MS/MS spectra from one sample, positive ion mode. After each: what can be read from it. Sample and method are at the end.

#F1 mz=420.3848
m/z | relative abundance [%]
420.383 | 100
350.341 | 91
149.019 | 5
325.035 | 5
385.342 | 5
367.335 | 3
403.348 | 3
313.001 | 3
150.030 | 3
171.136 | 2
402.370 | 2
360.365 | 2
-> Composition C27H50NO2+; not identified further. Confidence 0.97. Eluted at 4.3 min.
Fragment ions: 350.341 = C23H44NO+ loss of C4H6O; 420.383 = precursor

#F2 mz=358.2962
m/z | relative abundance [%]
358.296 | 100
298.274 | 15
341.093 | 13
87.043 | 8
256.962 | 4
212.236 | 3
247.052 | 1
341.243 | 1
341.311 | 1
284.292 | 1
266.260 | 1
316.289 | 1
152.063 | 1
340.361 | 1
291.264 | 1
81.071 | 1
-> Composition C20H40NO4+; not identified further. Confidence 0.99. Eluted at 2.9 min.
Fragment ions: 81.071 = C6H9+; 87.043 = C4H7O2+; 212.236 = C14H30N+ loss of C6H10O4; 298.274 = C18H36NO2+ loss of C2H4O2; 358.296 = precursor

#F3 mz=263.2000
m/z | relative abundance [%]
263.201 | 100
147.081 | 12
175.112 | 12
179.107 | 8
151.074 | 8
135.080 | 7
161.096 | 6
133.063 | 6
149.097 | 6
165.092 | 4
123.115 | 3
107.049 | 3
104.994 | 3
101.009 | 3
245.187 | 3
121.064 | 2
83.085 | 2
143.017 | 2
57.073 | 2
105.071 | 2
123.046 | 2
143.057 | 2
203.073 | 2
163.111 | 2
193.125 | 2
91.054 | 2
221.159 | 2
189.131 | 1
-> C17H27O2+; most likely C17H26O2 as [M+H]+. No structure assigned. Confidence 0.97. Eluted at 1.8 min.
Fragment ions: 83.085 = C6H11+ loss of C11H16O2; 91.054 = C7H7+ loss of C10H20O2; 107.049 = C7H7O+ loss of C10H20O; 121.064 = C8H9O+ loss of C9H18O; 135.080 = C9H11O+ loss of C8H16O; 147.081 = C10H11O+ loss of C7H16O; 149.097 = C10H13O+ loss of C7H14O; 151.074 = C9H11O2+ loss of C8H16; 161.096 = C11H13O+ loss of C6H14O; 163.111 = C11H15O+ loss of C6H12O; 165.092 = C10H13O2+ loss of C7H14; 175.112 = C12H15O+ loss of C5H12O; 179.107 = C11H15O2+ loss of C6H12; 263.201 = precursor

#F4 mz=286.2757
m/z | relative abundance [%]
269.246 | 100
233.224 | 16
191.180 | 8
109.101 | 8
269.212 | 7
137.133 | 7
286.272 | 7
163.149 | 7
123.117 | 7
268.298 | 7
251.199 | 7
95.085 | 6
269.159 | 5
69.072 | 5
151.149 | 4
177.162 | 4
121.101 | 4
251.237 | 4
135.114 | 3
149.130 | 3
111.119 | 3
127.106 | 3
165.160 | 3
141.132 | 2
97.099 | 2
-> Composition C17H36NO2+; not identified further. Confidence 1.00. Eluted at 1.1 min.
Fragment ions: 95.085 = C7H11+ loss of C10H25NO2; 109.101 = C8H13+ loss of C9H23NO2; 123.117 = C9H15+ loss of C8H21NO2; 137.133 = C10H17+ loss of C7H19NO2; 151.149 = C11H19+ loss of C6H17NO2; 191.180 = C14H23+ loss of C3H13NO2; 269.246 = C17H33O2+ loss of NH3; 286.272 = precursor

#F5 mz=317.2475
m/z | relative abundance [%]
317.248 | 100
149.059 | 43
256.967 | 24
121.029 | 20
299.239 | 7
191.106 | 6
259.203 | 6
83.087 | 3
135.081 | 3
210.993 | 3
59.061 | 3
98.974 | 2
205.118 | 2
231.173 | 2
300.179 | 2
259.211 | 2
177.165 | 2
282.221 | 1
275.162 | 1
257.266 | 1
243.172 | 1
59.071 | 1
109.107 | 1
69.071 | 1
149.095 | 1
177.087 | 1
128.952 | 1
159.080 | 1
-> Composition C21H33O2+; not identified further. Confidence 0.97. Eluted at 2.9 min.
Fragment ions: 121.029 = C7H5O2+ loss of C14H28; 135.081 = C9H11O+ loss of C12H22O; 149.059 = C9H9O2+ loss of C12H24; 191.106 = C12H15O2+ loss of C9H18; 231.173 = C16H23O+ loss of C5H10O; 299.239 = C21H31O+ loss of H2O; 317.248 = precursor

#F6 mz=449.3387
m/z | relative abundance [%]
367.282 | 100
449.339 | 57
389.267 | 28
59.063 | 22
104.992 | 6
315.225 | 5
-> Composition C26H45N2O4+; not identified further. This ion alone may not settle the call. Confidence 0.94. Eluted at 3.2 min.
Fragment ions: 315.225 = C16H31N2O4+ loss of C10H14; 367.282 = C22H39O4+ loss of C4H6N2; 389.267 = C24H37O4+ loss of C2H8N2; 449.339 = precursor

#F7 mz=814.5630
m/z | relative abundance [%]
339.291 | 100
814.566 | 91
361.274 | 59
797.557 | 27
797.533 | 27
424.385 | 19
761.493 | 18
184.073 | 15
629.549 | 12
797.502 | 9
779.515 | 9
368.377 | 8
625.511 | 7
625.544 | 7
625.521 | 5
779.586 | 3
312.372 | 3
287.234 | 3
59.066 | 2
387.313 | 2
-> Composition C44H81NO10P+; not identified further. Class: Glycerophospholipids. Confidence 0.99. Eluted at 5.2 min.
Fragment ions: 184.073 = C5H15NO4P+; 339.291 = C21H39O3+; 361.274 = C23H37O3+; 629.549 = C41H73O4+ loss of C3H8NO6P; 797.533 = C44H78O10P+ loss of NH3; 797.557 = C44H80NO9P+•; 814.566 = precursor

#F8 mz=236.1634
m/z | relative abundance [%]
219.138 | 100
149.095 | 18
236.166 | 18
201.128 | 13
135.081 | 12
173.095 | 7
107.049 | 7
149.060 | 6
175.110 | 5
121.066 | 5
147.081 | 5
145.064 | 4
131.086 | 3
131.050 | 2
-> Composition C14H22NO2+; not identified further. Confidence 0.92. Eluted at 0.7 min.
Fragment ions: 107.049 = C7H7O+ loss of C7H15NO; 135.081 = C9H11O+ loss of C5H11NO; 147.081 = C10H11O+ loss of C4H11NO; 149.060 = C9H9O2+ loss of C5H13N; 149.095 = C10H13O+ loss of C4H9NO; 201.128 = C14H17O+ loss of H2O + NH3; 219.138 = C14H19O2+ loss of NH3; 236.166 = precursor

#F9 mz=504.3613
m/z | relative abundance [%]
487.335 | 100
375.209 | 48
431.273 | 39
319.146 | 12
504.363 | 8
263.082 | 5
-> Composition C30H51NO3P+; not identified further. This ion alone may not settle the call. Confidence 0.90. Eluted at 5.0 min.
Fragment ions: 263.082 = C14H16O3P+; 319.146 = C18H24O3P+ loss of C12H27N; 375.209 = C22H32O3P+ loss of C8H19N; 431.273 = C26H40O3P+ loss of C4H11N; 487.335 = C30H48O3P+ loss of NH3; 504.363 = precursor

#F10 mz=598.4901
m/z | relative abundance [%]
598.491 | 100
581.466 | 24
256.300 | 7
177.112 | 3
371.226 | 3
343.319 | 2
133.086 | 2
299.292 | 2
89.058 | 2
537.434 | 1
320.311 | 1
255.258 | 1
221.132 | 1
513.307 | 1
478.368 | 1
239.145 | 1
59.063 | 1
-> Composition C31H68NO9+; not identified further. Class: Organooxygen compounds. Confidence 0.99. Eluted at 2.9 min.
Fragment ions: 256.300 = C17H38N+; 299.292 = C19H39O2+; 371.226 = C16H35O9+; 537.434 = C29H61O8+ loss of C2H7NO; 581.466 = C31H65O9+ loss of NH3; 598.491 = precursor

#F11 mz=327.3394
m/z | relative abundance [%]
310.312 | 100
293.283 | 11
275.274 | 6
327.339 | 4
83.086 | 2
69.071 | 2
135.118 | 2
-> C20H43N2O+; most likely C20H42N2O as [M+H]+. No structure assigned. Confidence 0.91. Eluted at 3.6 min.
Candidates for C20H42N2O [M+H]+, with the chance of each: NCCCCCCCCCCCCCCCCCCCC(N)=O (in silico): 0.15; N-(2-aminoethyl)octadecanamide, CCCCCCCCCCCCCCCCCC(=O)NCCN: 0.06; other: 0.79
Fragment ions: 310.312 = C20H40NO+ loss of NH3; 327.339 = precursor

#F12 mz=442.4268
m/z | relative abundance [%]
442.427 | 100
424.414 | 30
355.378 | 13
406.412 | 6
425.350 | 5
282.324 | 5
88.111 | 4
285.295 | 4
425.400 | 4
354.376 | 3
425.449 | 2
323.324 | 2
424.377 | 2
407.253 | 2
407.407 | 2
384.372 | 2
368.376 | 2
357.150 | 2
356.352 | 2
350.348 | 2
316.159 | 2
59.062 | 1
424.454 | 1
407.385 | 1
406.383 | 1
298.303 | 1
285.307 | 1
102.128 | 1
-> Composition C27H56NO3+; not identified further. Confidence 0.94. Eluted at 4.9 min.
Fragment ions: 354.376 = C23H48NO+ loss of C4H8O2; 356.352 = C22H46NO2+ loss of C5H10O; 424.414 = C27H54NO2+ loss of H2O; 425.400 = C27H53O3+ loss of NH3; 442.427 = precursor

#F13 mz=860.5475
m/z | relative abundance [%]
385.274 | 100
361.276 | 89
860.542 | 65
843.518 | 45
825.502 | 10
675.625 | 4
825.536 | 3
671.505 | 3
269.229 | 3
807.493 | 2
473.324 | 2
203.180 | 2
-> Composition C48H79NO10P+; not identified further. Class: Glycerophospholipids. Confidence 1.00. Eluted at 4.6 min.
Fragment ions: 825.502 = C48H74O9P+ loss of H2O + NH3; 843.518 = C48H76O10P+ loss of NH3; 860.542 = precursor

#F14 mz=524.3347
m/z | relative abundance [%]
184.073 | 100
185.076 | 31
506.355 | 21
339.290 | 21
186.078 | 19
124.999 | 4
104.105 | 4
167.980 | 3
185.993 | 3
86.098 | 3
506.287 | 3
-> C25H51NO8P+; most likely C25H50NO8P as [M+H]+. No structure assigned. Class: Glycerophospholipids. Confidence 0.96. Eluted at 1.7 min.
Fragment ions: 184.073 = C5H15NO4P+; 339.290 = C21H39O3+ loss of C4H12NO5P

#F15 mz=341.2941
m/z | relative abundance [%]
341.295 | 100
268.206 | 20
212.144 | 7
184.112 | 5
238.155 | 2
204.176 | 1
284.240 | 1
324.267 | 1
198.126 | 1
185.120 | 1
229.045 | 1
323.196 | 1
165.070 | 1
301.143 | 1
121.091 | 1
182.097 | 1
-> C23H37N2+; most likely C23H36N2 as [M+H]+. No structure assigned. Confidence 0.94. Eluted at 1.1 min.
Candidates for C23H36N2 [M+H]+, with the chance of each: CC1(C)CC=C(c2cc(C3CC(C)(C)NC(C)(C)C3)ccc2N)CC1: 0.06; CCCCN=C1C(Nc2c(C(C)C)cccc2C(C)C)=C(C)CC1C: 0.04; other: 0.90
Fragment ions: 165.070 = C13H9+ loss of C10H28N2; 184.112 = C13H14N+ loss of C10H23N; 198.126 = C14H16N+ loss of C9H21N; 204.176 = C14H22N+ loss of C9H15N; 212.144 = C15H18N+ loss of C8H19N; 268.206 = C19H26N+ loss of C4H11N; 324.267 = C23H34N+ loss of NH3; 341.295 = precursor

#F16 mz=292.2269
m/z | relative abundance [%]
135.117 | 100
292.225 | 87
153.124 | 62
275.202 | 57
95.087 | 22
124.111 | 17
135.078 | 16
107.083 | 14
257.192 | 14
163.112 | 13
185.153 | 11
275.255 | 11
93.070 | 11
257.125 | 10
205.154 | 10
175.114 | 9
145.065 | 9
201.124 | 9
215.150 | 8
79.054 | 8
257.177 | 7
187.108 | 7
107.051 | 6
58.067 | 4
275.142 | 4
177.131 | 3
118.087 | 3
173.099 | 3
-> Composition C18H30NO2+; not identified further. Confidence 1.00. Eluted at 1.4 min.
Fragment ions: 79.054 = C6H7+; 93.070 = C7H9+ loss of C11H21NO2; 95.087 = C7H11+ loss of C11H19NO2; 124.111 = C8H14N+ loss of C10H16O2; 135.117 = C10H15+ loss of C8H15NO2; 145.065 = C10H9O+ loss of C8H21NO; 163.112 = C11H15O+ loss of C7H15NO; 185.153 = C11H21O2+ loss of C7H9N; 275.202 = C18H27O2+ loss of NH3; 292.225 = precursor

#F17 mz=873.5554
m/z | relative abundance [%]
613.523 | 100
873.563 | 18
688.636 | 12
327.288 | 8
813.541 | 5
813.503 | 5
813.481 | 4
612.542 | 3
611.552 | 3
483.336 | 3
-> C46H82O13P+; most likely C46H81O13P as [M+H]+. No structure assigned. Class: Glycerophospholipids. Confidence 0.91. Eluted at 5.6 min.
Fragment ions: 327.288 = C20H39O3+; 613.523 = C40H69O4+

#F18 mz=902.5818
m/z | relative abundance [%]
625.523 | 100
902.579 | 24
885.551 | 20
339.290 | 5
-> Composition C47H85NO13P+; not identified further. Class: Glycerophospholipids. Confidence 1.00. Eluted at 5.4 min.
Fragment ions: 339.290 = C21H39O3+; 885.551 = C47H82O13P+ loss of NH3; 902.579 = precursor

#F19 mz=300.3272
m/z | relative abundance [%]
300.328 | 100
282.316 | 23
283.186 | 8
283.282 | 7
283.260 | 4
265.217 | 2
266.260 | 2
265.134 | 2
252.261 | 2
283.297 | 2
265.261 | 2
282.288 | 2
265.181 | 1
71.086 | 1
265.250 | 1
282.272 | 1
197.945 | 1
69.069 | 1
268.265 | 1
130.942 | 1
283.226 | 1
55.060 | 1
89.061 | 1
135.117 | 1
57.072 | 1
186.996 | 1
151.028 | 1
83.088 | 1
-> Composition C19H42NO+; not identified further. Confidence 0.91. Eluted at 2.7 min.
Fragment ions: 69.069 = C5H9+; 71.086 = C5H11+; 282.316 = C19H40N+ loss of H2O; 300.328 = precursor

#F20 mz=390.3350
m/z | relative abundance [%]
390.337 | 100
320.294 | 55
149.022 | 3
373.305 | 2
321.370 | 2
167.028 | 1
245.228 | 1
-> Composition C23H45NNaO2+; not identified further. This ion alone may not settle the call. Confidence 0.96. Eluted at 5.6 min.
Fragment ions: 373.305 = C23H42NaO2+ loss of NH3; 390.337 = precursor

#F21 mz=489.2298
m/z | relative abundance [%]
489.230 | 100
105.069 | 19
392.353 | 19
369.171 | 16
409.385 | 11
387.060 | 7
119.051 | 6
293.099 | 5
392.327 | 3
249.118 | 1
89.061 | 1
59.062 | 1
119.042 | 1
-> No confident match or formula. Eluted at 1.5 min.

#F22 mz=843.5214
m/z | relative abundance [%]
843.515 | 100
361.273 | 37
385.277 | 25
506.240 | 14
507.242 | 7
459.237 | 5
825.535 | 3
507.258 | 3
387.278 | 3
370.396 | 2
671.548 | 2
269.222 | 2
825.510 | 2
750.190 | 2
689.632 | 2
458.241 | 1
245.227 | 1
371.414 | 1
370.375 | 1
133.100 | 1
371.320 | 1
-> Best ion formula, uncertain: C48H76O10P+. Eluted at 4.6 min.
Fragment ions: 361.273 = C23H37O3+; 506.240 = C27H39O7P+•; 825.510 = C48H74O9P+ loss of H2O; 843.515 = precursor

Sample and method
Sample origin: Mus musculus
Treatment: high-fat diet plus streptozotocin
Material: dorsal root ganglia
Strain: C57BL/6
Time: 24 weeks of age
Data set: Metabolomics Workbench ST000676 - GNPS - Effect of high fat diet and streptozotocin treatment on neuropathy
